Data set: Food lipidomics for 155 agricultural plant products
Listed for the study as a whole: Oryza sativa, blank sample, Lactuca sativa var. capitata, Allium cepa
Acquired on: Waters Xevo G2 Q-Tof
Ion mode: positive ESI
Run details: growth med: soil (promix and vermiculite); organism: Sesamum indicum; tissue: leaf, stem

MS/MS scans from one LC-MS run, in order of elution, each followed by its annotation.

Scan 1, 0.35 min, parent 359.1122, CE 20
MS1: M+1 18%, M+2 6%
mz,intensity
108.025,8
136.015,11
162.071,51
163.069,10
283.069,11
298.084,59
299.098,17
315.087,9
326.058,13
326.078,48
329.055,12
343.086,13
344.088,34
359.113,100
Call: The ion is C19H19O7+. Likely class: Flavonoids. Estimated probability 0.99.
Candidates for C19H18O7 [M+H]+, with the chance of each: COc1cc(OC)c2c(=O)c(O)c(-c3ccc(OC)c(OC)c3)oc2c1 (11%); 8-Hydroxy-5,7,3',4'-tetramethoxy-4-phenylcoumarin, COc1ccc(-c2cc(=O)oc3c(O)c(OC)cc(OC)c23)cc1OC (6%); 5,7,3'-Trihydroxy-4',5'-dimethoxy-6,8-dimethylflavone, COc1cc(-c2cc(=O)c3c(O)c(C)c(O)c(C)c3o2)cc(O)c1OC (4%); COc1ccc(-c2oc3cc(OC)c(OC)c(O)c3c(=O)c2C)cc1O (4%); other (75%)
Fragment ions: 136.015 C7H4O3+•; 298.084 C17H14O5+•; 315.087 C17H15O6+ (loss of C2H4O); 326.078 C18H14O6+•; 344.088 C18H16O7+•; 359.113 precursor

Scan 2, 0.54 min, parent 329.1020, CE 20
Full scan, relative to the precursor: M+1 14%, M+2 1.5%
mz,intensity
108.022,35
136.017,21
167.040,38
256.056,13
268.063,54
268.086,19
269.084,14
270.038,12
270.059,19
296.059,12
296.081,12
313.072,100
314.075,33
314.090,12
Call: Unassigned.

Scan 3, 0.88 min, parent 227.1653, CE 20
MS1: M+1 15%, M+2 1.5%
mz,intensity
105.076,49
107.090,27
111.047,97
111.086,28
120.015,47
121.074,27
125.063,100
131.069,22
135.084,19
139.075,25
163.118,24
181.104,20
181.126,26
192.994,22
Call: Unassigned.

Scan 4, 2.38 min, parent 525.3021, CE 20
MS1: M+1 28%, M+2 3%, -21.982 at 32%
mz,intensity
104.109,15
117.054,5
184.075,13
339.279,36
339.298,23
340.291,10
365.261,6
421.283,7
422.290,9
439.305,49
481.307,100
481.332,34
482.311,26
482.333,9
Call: Unassigned.

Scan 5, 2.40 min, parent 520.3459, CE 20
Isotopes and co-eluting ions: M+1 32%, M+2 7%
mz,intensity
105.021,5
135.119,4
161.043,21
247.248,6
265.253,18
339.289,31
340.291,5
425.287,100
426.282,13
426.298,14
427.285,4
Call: Unassigned.

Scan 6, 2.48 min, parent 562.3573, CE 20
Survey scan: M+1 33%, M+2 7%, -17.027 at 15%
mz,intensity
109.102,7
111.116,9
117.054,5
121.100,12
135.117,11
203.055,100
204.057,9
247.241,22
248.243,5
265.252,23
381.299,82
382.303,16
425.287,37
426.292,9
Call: Ion C28H52NO10+, likely [M+NH4]+ of C28H48O10; structure open. Likely class: Carboxylic acids and derivatives. Estimated probability 0.97.
Fragment ions: 109.102 C8H13+; 111.116 C8H15+; 117.054 C5H9O3+; 135.117 C10H15+; 203.055 C8H11O6+; 247.241 C18H31+; 265.252 C18H33O+; 381.299 C23H41O4+ (loss of C5H11NO6)

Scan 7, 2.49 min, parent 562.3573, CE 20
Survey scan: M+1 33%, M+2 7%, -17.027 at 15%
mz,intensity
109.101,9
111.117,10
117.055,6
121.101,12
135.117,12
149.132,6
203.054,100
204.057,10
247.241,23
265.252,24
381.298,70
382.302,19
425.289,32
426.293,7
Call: Ion C28H52NO10+, likely [M+NH4]+ of C28H48O10; structure open. Likely class: Carboxylic acids and derivatives. Estimated probability 0.97.
Fragment ions: 109.101 C8H13+; 111.117 C8H15+; 117.055 C5H9O3+; 135.117 C10H15+; 149.132 C11H17+; 203.054 C8H11O6+; 247.241 C18H31+; 265.252 C18H33O+; 425.289 C24H41O6+ (loss of C4H11NO4)

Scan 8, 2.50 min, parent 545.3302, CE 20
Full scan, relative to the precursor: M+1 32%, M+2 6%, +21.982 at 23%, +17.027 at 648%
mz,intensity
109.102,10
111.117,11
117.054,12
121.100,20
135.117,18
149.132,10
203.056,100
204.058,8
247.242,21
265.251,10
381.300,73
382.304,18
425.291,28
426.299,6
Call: Ion C28H49O10+, likely [M+H]+ of C28H48O10; structure open. Likely class: Carboxylic acids and derivatives. Estimated probability 0.98.
Fragment ions: 109.102 C8H13+; 111.117 C8H15+; 117.054 C5H9O3+; 135.117 C10H15+; 149.132 C11H17+; 203.056 C8H11O6+; 247.242 C18H31+; 381.300 C23H41O4+ (loss of C5H8O6); 425.291 C24H41O6+ (loss of C4H8O4)

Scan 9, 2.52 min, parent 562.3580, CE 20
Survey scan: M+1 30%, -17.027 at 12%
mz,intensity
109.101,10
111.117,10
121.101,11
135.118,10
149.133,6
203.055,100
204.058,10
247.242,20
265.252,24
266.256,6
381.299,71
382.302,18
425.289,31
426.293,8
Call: Ion C28H52NO10+, likely [M+NH4]+ of C28H48O10; structure open. Likely class: Carboxylic acids and derivatives. Estimated probability 0.97.
Fragment ions: 109.101 C8H13+; 111.117 C8H15+; 135.118 C10H15+; 149.133 C11H17+; 203.055 C8H11O6+; 247.242 C18H31+; 265.252 C18H33O+; 381.299 C23H41O4+ (loss of C5H11NO6); 425.289 C24H41O6+ (loss of C4H11NO4)

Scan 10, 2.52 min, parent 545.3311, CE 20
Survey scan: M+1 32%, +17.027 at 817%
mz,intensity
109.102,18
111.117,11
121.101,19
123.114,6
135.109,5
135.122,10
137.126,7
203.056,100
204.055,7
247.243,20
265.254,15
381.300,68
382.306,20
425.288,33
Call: Ion C28H49O10+, likely [M+H]+ of C28H48O10; structure open. Likely class: Carboxylic acids and derivatives. Estimated probability 0.98.
Fragment ions: 109.102 C8H13+; 111.117 C8H15+; 203.056 C8H11O6+; 247.243 C18H31+; 381.300 C23H41O4+ (loss of C5H8O6)

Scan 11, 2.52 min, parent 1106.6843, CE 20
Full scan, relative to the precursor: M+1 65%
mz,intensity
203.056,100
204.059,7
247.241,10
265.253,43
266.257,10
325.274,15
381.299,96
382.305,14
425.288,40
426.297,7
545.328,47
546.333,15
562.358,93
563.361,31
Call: Ion C56H100NO20+, likely [2M+NH4]+ of C28H48O10; structure open. This ion alone may not settle the call. Estimated probability 0.92.
Fragment ions: 203.056 C8H11O6+; 247.241 C18H31+; 265.253 C18H33O+; 325.274 C20H37O3+; 381.299 C23H41O4+; 425.288 C24H41O6+

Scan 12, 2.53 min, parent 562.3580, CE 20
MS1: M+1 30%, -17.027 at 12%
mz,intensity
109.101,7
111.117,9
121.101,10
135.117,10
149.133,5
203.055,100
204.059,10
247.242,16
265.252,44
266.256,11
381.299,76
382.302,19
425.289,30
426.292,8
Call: Ion C28H52NO10+, likely [M+NH4]+ of C28H48O10; structure open. Likely class: Carboxylic acids and derivatives. Estimated probability 0.97.
Fragment ions: 109.101 C8H13+; 111.117 C8H15+; 135.117 C10H15+; 149.133 C11H17+; 203.055 C8H11O6+; 247.242 C18H31+; 265.252 C18H33O+; 381.299 C23H41O4+ (loss of C5H11NO6); 425.289 C24H41O6+ (loss of C4H11NO4)

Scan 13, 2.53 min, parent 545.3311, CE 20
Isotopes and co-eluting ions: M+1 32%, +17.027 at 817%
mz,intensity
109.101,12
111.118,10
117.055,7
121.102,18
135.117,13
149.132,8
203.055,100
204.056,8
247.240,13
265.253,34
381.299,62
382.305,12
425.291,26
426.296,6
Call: Ion C28H49O10+, likely [M+H]+ of C28H48O10; structure open. Likely class: Carboxylic acids and derivatives. Estimated probability 0.99.
Fragment ions: 109.101 C8H13+; 117.055 C5H9O3+; 135.117 C10H15+; 149.132 C11H17+; 203.055 C8H11O6+; 265.253 C18H33O+; 381.299 C23H41O4+ (loss of C5H8O6); 425.291 C24H41O6+ (loss of C4H8O4)

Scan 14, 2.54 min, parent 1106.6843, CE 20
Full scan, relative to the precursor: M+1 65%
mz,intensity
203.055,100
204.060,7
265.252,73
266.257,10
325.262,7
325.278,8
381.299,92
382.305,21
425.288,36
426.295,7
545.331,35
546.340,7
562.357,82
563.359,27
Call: Ion C56H100NO20+, likely [2M+NH4]+ of C28H48O10; structure open. This ion alone may not settle the call. Estimated probability 0.92.
Fragment ions: 203.055 C8H11O6+; 265.252 C18H33O+; 381.299 C23H41O4+; 425.288 C24H41O6+

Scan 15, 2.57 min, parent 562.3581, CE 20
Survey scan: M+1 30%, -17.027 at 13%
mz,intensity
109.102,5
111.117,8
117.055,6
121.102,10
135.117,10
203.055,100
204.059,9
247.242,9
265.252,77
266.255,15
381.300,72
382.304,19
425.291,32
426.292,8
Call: Ion C28H52NO10+, likely [M+NH4]+ of C28H48O10; structure open. Estimated probability 0.97.
Fragment ions: 109.102 C8H13+; 111.117 C8H15+; 117.055 C5H9O3+; 135.117 C10H15+; 203.055 C8H11O6+; 247.242 C18H31+; 265.252 C18H33O+; 381.300 C23H41O4+ (loss of C5H11NO6); 425.291 C24H41O6+ (loss of C4H11NO4)

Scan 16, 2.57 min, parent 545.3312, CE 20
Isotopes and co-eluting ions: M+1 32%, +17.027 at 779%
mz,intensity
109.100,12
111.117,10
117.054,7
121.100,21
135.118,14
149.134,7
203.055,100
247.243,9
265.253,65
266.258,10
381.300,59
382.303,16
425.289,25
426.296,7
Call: Ion C28H49O10+, likely [M+H]+ of C28H48O10; structure open. Likely class: Carboxylic acids and derivatives. Estimated probability 0.99.
Fragment ions: 109.100 C8H13+; 111.117 C8H15+; 117.054 C5H9O3+; 203.055 C8H11O6+; 247.243 C18H31+; 265.253 C18H33O+; 381.300 C23H41O4+ (loss of C5H8O6); 425.289 C24H41O6+ (loss of C4H8O4)

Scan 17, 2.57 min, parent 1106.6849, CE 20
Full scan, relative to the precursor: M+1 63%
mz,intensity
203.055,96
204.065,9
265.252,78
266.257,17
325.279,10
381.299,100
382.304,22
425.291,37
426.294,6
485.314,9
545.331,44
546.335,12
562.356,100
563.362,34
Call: Ion C56H100NO20+, likely [2M+NH4]+ of C28H48O10; structure open. This ion alone may not settle the call. Estimated probability 0.92.
Fragment ions: 203.055 C8H11O6+; 204.065 C11H10NO3+; 265.252 C18H33O+; 381.299 C23H41O4+; 425.291 C24H41O6+

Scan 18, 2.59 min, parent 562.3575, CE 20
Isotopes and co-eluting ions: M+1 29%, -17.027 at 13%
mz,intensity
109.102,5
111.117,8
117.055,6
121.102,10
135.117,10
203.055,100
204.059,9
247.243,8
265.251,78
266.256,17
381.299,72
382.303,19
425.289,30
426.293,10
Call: Ion C28H52NO10+, likely [M+NH4]+ of C28H48O10; structure open. Likely class: Carboxylic acids and derivatives. Estimated probability 0.97.
Fragment ions: 111.117 C8H15+; 117.055 C5H9O3+; 135.117 C10H15+; 203.055 C8H11O6+; 247.243 C18H31+; 265.251 C18H33O+; 381.299 C23H41O4+ (loss of C5H11NO6); 425.289 C24H41O6+ (loss of C4H11NO4)

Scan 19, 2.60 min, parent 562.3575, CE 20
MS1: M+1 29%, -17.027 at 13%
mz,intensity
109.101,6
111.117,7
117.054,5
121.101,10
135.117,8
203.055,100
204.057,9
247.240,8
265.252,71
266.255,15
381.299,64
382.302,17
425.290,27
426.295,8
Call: Ion C28H52NO10+, likely [M+NH4]+ of C28H48O10; structure open. Likely class: Carboxylic acids and derivatives. Estimated probability 0.97.
Fragment ions: 109.101 C8H13+; 111.117 C8H15+; 117.054 C5H9O3+; 135.117 C10H15+; 203.055 C8H11O6+; 265.252 C18H33O+; 381.299 C23H41O4+ (loss of C5H11NO6); 425.290 C24H41O6+ (loss of C4H11NO4)

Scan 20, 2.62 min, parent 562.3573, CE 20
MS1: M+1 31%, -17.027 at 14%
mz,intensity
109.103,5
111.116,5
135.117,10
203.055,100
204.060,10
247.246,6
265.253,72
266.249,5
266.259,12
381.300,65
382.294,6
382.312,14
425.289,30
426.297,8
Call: Ion C28H52NO10+, likely [M+NH4]+ of C28H48O10; structure open. Estimated probability 0.96.
Fragment ions: 111.116 C8H15+; 135.117 C10H15+; 203.055 C8H11O6+; 265.253 C18H33O+; 266.249 C17H32NO+; 381.300 C23H41O4+ (loss of C5H11NO6); 382.294 C22H40NO4+ (loss of C6H12O6); 382.312 C26H40NO+ (loss of C2H12O9); 425.289 C24H41O6+ (loss of C4H11NO4)

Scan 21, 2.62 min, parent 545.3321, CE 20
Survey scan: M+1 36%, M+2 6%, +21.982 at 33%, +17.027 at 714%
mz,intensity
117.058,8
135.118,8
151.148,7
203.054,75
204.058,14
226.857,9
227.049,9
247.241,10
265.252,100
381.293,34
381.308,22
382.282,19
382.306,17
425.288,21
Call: Ion C28H49O10+, likely [M+H]+ of C28H48O10; structure open. Likely class: Carboxylic acids and derivatives. Estimated probability 0.93.
Fragment ions: 151.148 C11H19+; 203.054 C8H11O6+; 247.241 C18H31+; 265.252 C18H33O+; 425.288 C24H41O6+ (loss of C4H8O4)

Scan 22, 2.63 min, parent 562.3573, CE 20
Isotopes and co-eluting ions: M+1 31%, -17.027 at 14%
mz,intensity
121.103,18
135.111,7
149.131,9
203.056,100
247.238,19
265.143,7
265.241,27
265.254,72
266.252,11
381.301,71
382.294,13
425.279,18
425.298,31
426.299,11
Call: The ion is C28H52NO10+. Likely class: Carboxylic acids and derivatives. Estimated probability 0.97.
Fragment ions: 203.056 C8H11O6+; 265.143 C15H21O4+; 381.301 C23H41O4+ (loss of C5H11NO6); 382.294 C22H40NO4+ (loss of C6H12O6)

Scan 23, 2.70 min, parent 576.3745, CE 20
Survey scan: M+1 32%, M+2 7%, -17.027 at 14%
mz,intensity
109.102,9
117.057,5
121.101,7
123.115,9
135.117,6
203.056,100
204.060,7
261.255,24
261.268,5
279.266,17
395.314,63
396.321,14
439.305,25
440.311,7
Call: Ion C29H54NO10+, likely [M+NH4]+ of C29H50O10; structure open. Estimated probability 0.91.
Fragment ions: 109.102 C8H13+; 135.117 C10H15+; 203.056 C8H11O6+; 395.314 C24H43O4+ (loss of C5H11NO6); 439.305 C25H43O6+ (loss of C4H11NO4)

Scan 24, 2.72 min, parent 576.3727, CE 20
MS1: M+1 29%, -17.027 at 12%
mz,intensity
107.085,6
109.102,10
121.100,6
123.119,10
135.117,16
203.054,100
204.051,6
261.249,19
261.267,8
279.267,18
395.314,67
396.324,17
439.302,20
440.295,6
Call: Ion C29H54NO10+, likely [M+NH4]+ of C29H50O10; structure open. Estimated probability 0.90.
Fragment ions: 107.085 C8H11+; 109.102 C8H13+; 135.117 C10H15+; 203.054 C8H11O6+; 279.267 C19H35O+; 395.314 C24H43O4+ (loss of C5H11NO6)

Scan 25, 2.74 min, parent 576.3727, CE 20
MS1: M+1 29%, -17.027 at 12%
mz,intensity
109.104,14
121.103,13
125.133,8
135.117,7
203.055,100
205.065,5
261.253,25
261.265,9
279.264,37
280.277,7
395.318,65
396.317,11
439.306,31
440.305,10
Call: The ion is C29H54NO10+. Estimated probability 0.95.
Fragment ions: 125.133 C9H17+; 135.117 C10H15+; 203.055 C8H11O6+; 205.065 C15H9O+; 395.318 C27H41NO+•; 439.306 C25H43O6+ (loss of C4H11NO4)

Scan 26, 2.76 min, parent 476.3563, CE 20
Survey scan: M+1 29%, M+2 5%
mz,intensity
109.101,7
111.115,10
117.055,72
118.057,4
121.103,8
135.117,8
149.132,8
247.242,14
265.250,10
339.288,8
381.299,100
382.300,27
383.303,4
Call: Ion C25H50NO7+, likely [M+NH4]+ of C25H46O7; structure open. Estimated probability 0.94.
Candidates for C25H46O7 [M+NH4]+, with the chance of each: CCCCCCCCCCCCCCCC(CC(=O)OC(CO)COC(C)=O)OC(C)=O (9%); other (91%)
Fragment ions: 109.101 C8H13+; 117.055 C5H9O3+; 135.117 C10H15+; 149.132 C11H17+; 247.242 C18H31+; 339.288 C21H39O3+ (loss of C4H11NO4); 381.299 C23H41O4+ (loss of C2H9NO3)

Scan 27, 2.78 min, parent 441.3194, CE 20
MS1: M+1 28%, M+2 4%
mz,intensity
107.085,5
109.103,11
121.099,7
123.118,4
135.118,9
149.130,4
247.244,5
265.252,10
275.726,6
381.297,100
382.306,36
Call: No annotation.

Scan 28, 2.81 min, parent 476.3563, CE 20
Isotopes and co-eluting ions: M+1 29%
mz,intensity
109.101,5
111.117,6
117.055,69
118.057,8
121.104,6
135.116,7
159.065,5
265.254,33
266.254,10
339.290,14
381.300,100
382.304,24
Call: Ion C25H50NO7+, likely [M+NH4]+ of C25H46O7; structure open. Estimated probability 0.95.
Candidates for C25H46O7 [M+NH4]+, with the chance of each: CCCCCCCCCCCCCCCC(CC(=O)OC(CO)COC(C)=O)OC(C)=O (9%); other (91%)
Fragment ions: 109.101 C8H13+; 111.117 C8H15+; 117.055 C5H9O3+; 135.116 C10H15+; 159.065 C7H11O4+; 339.290 C21H39O3+ (loss of C4H11NO4); 381.300 C23H41O4+ (loss of C2H9NO3)

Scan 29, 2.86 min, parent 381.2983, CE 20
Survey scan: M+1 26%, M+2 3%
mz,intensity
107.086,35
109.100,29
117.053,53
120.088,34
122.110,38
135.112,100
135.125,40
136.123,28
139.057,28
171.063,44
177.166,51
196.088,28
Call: Not annotated.

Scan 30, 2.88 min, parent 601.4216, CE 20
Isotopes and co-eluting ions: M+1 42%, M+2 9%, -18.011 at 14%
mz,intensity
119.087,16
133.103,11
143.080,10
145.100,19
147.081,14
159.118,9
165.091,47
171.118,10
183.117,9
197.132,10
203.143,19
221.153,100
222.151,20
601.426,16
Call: The ion is C40H57O4+. Likely class: Prenol lipids. Estimated probability 1.00.
Fragment ions: 147.081 C10H11O+; 159.118 C12H15+; 165.091 C10H13O2+; 171.118 C13H15+; 183.117 C14H15+; 197.132 C15H17+; 203.143 C14H19O+; 221.153 C14H21O2+; 601.426 precursor
